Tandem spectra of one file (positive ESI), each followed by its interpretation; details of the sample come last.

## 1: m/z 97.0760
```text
m/z 97.0761: 100 "C5H9N2+ precursor"
m/z 82.0526: 4
m/z 80.0495: 6 "C5H6N+ (loss of NH3)"
m/z 70.0652: 17 "C4H8N+ (loss of HCN)"
m/z 69.0449: 2 "C3H5N2+ (loss of C2H4)"
m/z 68.0496: 2 "C4H6N+ (loss of CH3N)"
m/z 57.0576: 2
m/z 56.0498: 24 "C3H6N+ (loss of C2H3N)"
m/z 54.0342: 2 "C3H4N+ (loss of C2H5N)"
```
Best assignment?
The ion is C5H9N2+. Retention time: 4.5 min.

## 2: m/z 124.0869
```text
m/z 124.0870: 100 "C6H10N3+ precursor"
m/z 107.0604: 6 "C6H7N2+ (loss of NH3)"
m/z 97.0760: 3 "C5H9N2+ (loss of HCN)"
m/z 96.0446: 3
m/z 83.0604: 12 "C4H7N2+ (loss of C2H3N)"
m/z 82.0653: 1 "C5H8N+ (loss of CH2N2)"
m/z 81.0448: 7 "C4H5N2+ (loss of C2H5N)"
m/z 80.0495: 5 "C5H6N+ (loss of CH4N2)"
m/z 78.0340: 1 "C5H4N+ (loss of CH6N2)"
m/z 68.0497: 1 "C4H6N+ (loss of C2H4N2)"
m/z 56.0498: 4 "C3H6N+ (loss of C3H4N2)"
m/z 54.0341: 2 "C3H4N+ (loss of C3H6N2)"
```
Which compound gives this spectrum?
The ion is C6H10N3+. Retention time: 4.5 min.

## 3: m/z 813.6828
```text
m/z 185.0771: 6
m/z 184.0734: 100 "C5H15NO4P+"
m/z 124.9999: 25 "C2H6O4P+"
m/z 117.0910: 4
m/z 115.0753: 3
m/z 98.9842: 4 "H4O4P+"
m/z 87.0997: 2
m/z 87.0441: 3
m/z 86.0964: 33 "C5H12N+"
m/z 71.0731: 4
m/z 60.0811: 6 "C3H10N+"
m/z 59.0494: 22 "C3H7O+"
m/z 57.0338: 4 "C3H5O+"
```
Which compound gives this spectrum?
[M+H]+ of SM 42:2;O2, C47H93N2O6P (rule-based lipid annotation). Retention time: 4.5 min.

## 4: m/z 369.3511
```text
m/z 369.3511: 100 "C27H45+ precursor"
m/z 161.1326: 37 "C12H17+"
m/z 147.1170: 40 "C11H15+"
m/z 135.1169: 26 "C10H15+"
m/z 133.1012: 16 "C10H13+"
m/z 119.0855: 20 "C9H11+"
m/z 109.1012: 38 "C8H13+"
m/z 107.0856: 21 "C8H11+"
m/z 105.0700: 21 "C8H9+"
m/z 95.0855: 42 "C7H11+"
m/z 83.0855: 15 "C6H11+"
m/z 81.0700: 42 "C6H9+"
m/z 67.0544: 17 "C5H7+"
m/z 55.0546: 15 "C4H7+"
```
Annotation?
The ion is C27H45+. Class: Steroids and steroid derivatives. Retention time: 4.5 min.

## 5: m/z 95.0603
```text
m/z 95.0604: 100 "C5H7N2+ precursor"
m/z 78.0339: 5 "C5H4N+ (loss of NH3)"
m/z 68.0496: 23 "C4H6N+ (loss of HCN)"
m/z 67.0544: 4
m/z 67.0292: 1 "C3H3N2+ (loss of C2H4)"
m/z 66.0340: 2 "C4H4N+ (loss of CH3N)"
m/z 55.0546: 1
m/z 54.0342: 31 "C3H4N+ (loss of C2H3N)"
m/z 52.0185: 1
```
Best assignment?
The ion is C5H7N2+. Class: Organonitrogen compounds. Retention time: 4.5 min.

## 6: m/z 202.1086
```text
m/z 202.1089: 97 "C10H12N5+ precursor"
m/z 184.1335: 10
m/z 179.0926: 15
m/z 175.0979: 18 "C9H11N4+ (loss of HCN)"
m/z 162.0901: 20 "C8H10N4+•"
m/z 161.0822: 100 "C8H9N4+ (loss of C2H3N)"
m/z 134.0712: 24 "C7H8N3+ (loss of C3H4N2)"
m/z 122.0714: 9 "C6H8N3+ (loss of C4H4N2)"
m/z 121.0635: 10
m/z 120.0556: 30 "C6H6N3+ (loss of C4H6N2)"
m/z 107.0601: 6 "C6H7N2+ (loss of C4H5N3)"
m/z 95.0603: 7 "C5H7N2+ (loss of C5H5N3)"
m/z 93.0447: 17 "C5H5N2+ (loss of C5H7N3)"
m/z 79.0291: 9 "C4H3N2+ (loss of C6H9N3)"
```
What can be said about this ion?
The ion is C10H12N5+. Retention time: 4.5 min.

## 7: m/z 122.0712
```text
m/z 122.0713: 100 "C6H8N3+ precursor"
m/z 107.0730: 1
m/z 107.0477: 1
m/z 105.0700: 5
m/z 105.0448: 3 "C6H5N2+ (loss of NH3)"
m/z 96.0444: 1
m/z 95.0604: 11 "C5H7N2+ (loss of HCN)"
m/z 94.0653: 2
m/z 82.0526: 6
m/z 81.0448: 15 "C4H5N2+ (loss of C2H3N)"
m/z 80.0494: 1
m/z 70.0652: 1
m/z 68.0496: 3 "C4H6N+ (loss of C2H2N2)"
m/z 54.0342: 7 "C3H4N+ (loss of C3H4N2)"
```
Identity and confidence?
The ion is C6H8N3+. Retention time: 4.5 min.

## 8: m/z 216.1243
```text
m/z 216.1241: 100 "C11H14N5+ precursor"
m/z 198.1493: 8
m/z 176.1064: 15 "C9H12N4+•"
m/z 175.0976: 27 "C9H11N4+ (loss of C2H3N)"
m/z 174.1027: 6 "C10H12N3+ (loss of CH2N2)"
m/z 148.0873: 17 "C8H10N3+ (loss of C3H4N2)"
m/z 134.0717: 35 "C7H8N3+ (loss of C4H6N2)"
m/z 122.0714: 6 "C6H8N3+ (loss of C5H6N2)"
m/z 109.0760: 7 "C6H9N2+ (loss of C5H5N3)"
m/z 107.0606: 7 "C6H7N2+ (loss of C5H7N3)"
m/z 97.0762: 14 "C5H9N2+ (loss of C6H5N3)"
m/z 95.0605: 9 "C5H7N2+ (loss of C6H7N3)"
m/z 81.0446: 7 "C4H5N2+ (loss of C7H9N3)"
m/z 72.0809: 14 "C4H10N+ (loss of C7H4N4)"
```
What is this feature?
The ion is C11H14N5+. Retention time: 4.5 min.

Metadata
Organism: Mus musculus
Acquired on: Q Exactive
Preparation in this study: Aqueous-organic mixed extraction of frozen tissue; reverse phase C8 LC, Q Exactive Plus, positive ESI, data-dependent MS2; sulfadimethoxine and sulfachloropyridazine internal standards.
Treatment: uninfected control
Method: reverse phase C8, positive ESI, Q Exactive Plus, ddMS2
Time: 12 days post infection
Material: colon contents
Title: Mice GIMap Large-Intestine Positive
